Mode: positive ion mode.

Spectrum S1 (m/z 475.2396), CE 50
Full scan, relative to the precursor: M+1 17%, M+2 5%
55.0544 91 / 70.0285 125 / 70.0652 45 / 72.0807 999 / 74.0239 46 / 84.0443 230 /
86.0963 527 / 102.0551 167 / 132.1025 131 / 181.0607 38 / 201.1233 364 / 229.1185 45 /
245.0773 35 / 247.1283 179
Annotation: Fragments: 86.0963 C5H12N+, 72.0807 C4H10N+. The ion is C20H35N4O9+. It comes off at 10.1 min.

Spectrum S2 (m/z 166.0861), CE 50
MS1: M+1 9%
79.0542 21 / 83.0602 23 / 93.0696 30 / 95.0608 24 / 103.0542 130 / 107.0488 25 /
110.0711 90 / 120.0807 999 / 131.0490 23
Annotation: The ion is C9H12NO2+. Class: Carboxylic acids and derivatives. May be an in-source fragment. It comes off at 10.2 min.

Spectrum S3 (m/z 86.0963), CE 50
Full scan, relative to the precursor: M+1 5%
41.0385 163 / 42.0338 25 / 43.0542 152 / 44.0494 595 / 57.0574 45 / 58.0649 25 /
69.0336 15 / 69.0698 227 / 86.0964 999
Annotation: Assigned ions: 69.0698 C5H9+, 58.0649 C3H8N+, 44.0494 C2H6N+, 43.0542 C3H7+, 42.0338 C2H4N+, 41.0385 C3H5+. The ion is C5H12N+. May be an in-source fragment. It comes off at 10.2 min.

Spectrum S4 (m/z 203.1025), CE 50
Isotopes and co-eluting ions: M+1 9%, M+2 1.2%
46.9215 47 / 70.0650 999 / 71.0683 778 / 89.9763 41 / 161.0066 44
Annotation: The ion is C8H15N2O4+. Class: Carboxylic acids and derivatives. It comes off at 10.1 min.

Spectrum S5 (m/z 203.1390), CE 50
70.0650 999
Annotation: The ion is C9H19N2O3+. It comes off at 10.2 min.

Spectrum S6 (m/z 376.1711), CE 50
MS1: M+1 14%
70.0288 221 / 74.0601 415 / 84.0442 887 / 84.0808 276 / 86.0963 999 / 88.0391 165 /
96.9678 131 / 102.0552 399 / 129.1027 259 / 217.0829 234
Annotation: Assigned ions: 86.0963 C5H12N+, 84.0442 C4H6NO+. Ion C15H26N3O8+, likely [M+H]+ of C15H25N3O8; structure open. It comes off at 10.1 min.

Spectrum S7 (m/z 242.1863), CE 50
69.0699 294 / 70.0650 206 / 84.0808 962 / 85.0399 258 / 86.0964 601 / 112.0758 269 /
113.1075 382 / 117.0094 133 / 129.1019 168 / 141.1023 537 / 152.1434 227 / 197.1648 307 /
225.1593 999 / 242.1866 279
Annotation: Ion C12H24N3O2+, likely [M+H]+ of C12H23N3O2; structure open. It comes off at 10.1 min.
Chance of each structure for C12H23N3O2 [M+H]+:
- 3-(4-aminobutyl)-6-(2-methylpropyl)piperazine-2,5-dione, CC(C)CC1NC(=O)C(CCCCN)NC1=O 0.34
- 3-(4-aminobutyl)-6-[(2S)-butan-2-yl]piperazine-2,5-dione, CCC(C)C1NC(=O)C(CCCCN)NC1=O (in silico) 0.12
- none of these 0.54

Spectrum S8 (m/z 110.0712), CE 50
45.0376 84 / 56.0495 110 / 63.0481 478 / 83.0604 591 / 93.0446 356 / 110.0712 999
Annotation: Assigned ions: 93.0446 C5H5N2+, 83.0604 C4H7N2+. The ion is C5H8N3+. May be an in-source fragment. It comes off at 10.1 min.

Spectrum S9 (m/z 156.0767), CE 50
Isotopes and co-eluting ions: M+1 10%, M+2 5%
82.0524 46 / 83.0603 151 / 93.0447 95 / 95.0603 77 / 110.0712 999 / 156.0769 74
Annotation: Fragments: 110.0712 C5H8N3+, 83.0603 C4H7N2+. [M+H]+, C6H9N3O2, NC(Cc1cnc[nH]1)C(=O)O, histidine [level 2]. Class: Organic acids and derivatives / Carboxylic acids and derivatives. It comes off at 10.1 min.

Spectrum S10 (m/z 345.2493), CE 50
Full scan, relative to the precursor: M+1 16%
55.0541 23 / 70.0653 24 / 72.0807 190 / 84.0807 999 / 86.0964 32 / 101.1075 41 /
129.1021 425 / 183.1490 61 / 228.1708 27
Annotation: Peaks explained: 183.1490 C10H19N2O+, 129.1021 C6H13N2O+, 84.0807 C5H10N+, 72.0807 C4H10N+. Ion C16H33N4O4+, likely [M+H]+ of C16H32N4O4; structure open. Class: Polypeptides. It comes off at 10.1 min.
Chance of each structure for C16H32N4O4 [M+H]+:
- Lys-Val-Val, CC(C)C(NC(=O)C(NC(=O)C(N)CCCCN)C(C)C)C(=O)O 0.30
- Val-Lys-Val, CC(C)C(N)C(=O)NC(CCCCN)C(=O)NC(C(=O)O)C(C)C 0.04
- none of these 0.66

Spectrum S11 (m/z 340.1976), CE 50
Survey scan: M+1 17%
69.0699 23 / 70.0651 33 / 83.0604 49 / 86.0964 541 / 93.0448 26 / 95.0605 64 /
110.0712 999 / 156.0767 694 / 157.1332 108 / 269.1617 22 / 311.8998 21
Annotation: Ion C15H26N5O4+, likely [M+H]+ of C15H25N5O4; structure open. Class: Polypeptides. It comes off at 10.1 min.
Chance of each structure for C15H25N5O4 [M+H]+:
- CCC(C)C(NC(=O)C(C)N)C(=O)NC(Cc1cnc[nH]1)C(=O)O 0.46
- CC(C)CC(NC(=O)C(C)N)C(=O)NC(Cc1cnc[nH]1)C(=O)O 0.05
- none of these 0.49

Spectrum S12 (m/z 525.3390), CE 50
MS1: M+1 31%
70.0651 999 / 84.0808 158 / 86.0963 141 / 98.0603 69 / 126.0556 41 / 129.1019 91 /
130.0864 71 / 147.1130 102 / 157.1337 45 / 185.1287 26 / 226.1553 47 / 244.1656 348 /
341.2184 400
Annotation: Assigned ions: 341.2184 C16H29N4O4+, 244.1656 C11H22N3O3+, 70.0651 C4H8N+. Ion C25H45N6O6+, likely [M+H]+ of C25H44N6O6; structure open. Class: Polypeptides. It comes off at 10.2 min.
Chance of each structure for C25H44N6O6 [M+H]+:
- CCC(C)C(NC(=O)C(C)N)C(=O)N1CCCC1C(=O)N1CCCC1C(=O)NC(CCCCN)C(=O)O (in silico) 0.15
- CC(C)CC(NC(=O)C(C)N)C(=O)N1CCCC1C(=O)N1CCCC1C(=O)NC(CCCCN)C(=O)O (in silico) 0.09
- none of these 0.76

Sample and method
Sample origin: Escherichia coli
Mass spectrometer: Thermo Orbitrap Exploris 240
Time: 2 h
Material: culture supernatant
Treatment: untreated growth control
Strain: clinical isolate
Sample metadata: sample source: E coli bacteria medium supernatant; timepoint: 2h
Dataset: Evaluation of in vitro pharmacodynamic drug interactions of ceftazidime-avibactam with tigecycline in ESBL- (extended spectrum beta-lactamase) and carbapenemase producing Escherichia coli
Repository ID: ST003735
